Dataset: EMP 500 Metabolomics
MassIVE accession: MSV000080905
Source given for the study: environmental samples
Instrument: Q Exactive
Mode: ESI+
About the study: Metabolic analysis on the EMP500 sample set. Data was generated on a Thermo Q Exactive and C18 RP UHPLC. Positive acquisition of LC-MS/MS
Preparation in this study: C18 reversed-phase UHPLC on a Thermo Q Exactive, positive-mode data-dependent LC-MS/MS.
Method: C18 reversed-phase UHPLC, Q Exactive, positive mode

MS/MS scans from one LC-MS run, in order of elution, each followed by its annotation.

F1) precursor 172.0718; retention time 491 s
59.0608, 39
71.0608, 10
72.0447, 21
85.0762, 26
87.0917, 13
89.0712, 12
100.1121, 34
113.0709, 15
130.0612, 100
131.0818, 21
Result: Ion C6H10N3O3+, likely [M+H]+ of C6H9N3O3; structure open.
Possible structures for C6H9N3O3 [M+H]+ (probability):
- CC(=O)NC1CNC(=O)NC1=O (in silico), p=0.07
- N-[(2,5-dioxoimidazolidin-4-yl)methyl]acetamide, CC(=O)NCC1NC(=O)NC1=O, p=0.06
- N-(3-methyl-2,5-dioxoimidazolidin-4-yl)acetamide, CC(=O)NC1C(=O)NC(=O)N1C, p=0.04
- not listed, p=0.83
Annotated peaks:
- 59.0608 C2H7N2+
- 71.0608 C3H7N2+
- 72.0447 C3H6NO+
- 85.0762 C4H9N2+ loss of C2HNO3
- 89.0712 C3H9N2O+ loss of C3HNO2
- 113.0709 C5H9N2O+ loss of CHNO2
- 130.0612 C4H8N3O2+ loss of C2H2O

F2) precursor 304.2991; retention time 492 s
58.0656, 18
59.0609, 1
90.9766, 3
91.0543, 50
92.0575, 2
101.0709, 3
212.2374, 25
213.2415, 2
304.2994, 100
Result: Benzododecinium, CCCCCCCCCCCC[N+](C)(C)Cc1ccccc1 or a close isomer (C21H38N, [M]+). Likely class: Benzene and substituted derivatives.
Possible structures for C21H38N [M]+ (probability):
- Benzododecinium, CCCCCCCCCCCC[N+](C)(C)Cc1ccccc1, p=0.48
- not listed, p=0.52
Annotated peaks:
- 58.0656 C3H8N+
- 91.0543 C7H7+
- 212.2374 C14H30N+ loss of C7H8
- 304.2994 C21H38N+ precursor

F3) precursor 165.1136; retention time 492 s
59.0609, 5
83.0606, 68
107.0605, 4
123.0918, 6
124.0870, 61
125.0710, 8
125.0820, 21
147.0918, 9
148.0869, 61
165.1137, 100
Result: The ion is C8H13N4+.
Annotated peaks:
- 59.0609 C2H7N2+
- 83.0606 C4H7N2+ loss of C4H6N2
- 107.0605 C6H7N2+ loss of C2H6N2
- 123.0918 C7H11N2+ loss of CH2N2
- 124.0870 C6H10N3+ loss of C2H3N
- 125.0820 C5H9N4+ loss of C3H4
- 148.0869 C8H10N3+ loss of NH3
- 165.1137 C8H13N4+ precursor

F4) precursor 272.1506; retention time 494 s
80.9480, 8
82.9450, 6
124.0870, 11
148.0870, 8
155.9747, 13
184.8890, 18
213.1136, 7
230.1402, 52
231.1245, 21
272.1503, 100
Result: The ion is C14H18N5O+. Another ion of the same compound would help confirm this.
Annotated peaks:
- 124.0870 C6H10N3+
- 148.0870 C8H10N3+
- 213.1136 C12H13N4+ loss of C2H5NO
- 230.1402 C12H16N5+ loss of C2H2O
- 231.1245 C12H15N4O+ loss of C2H3N
- 272.1503 C14H18N5O+ precursor
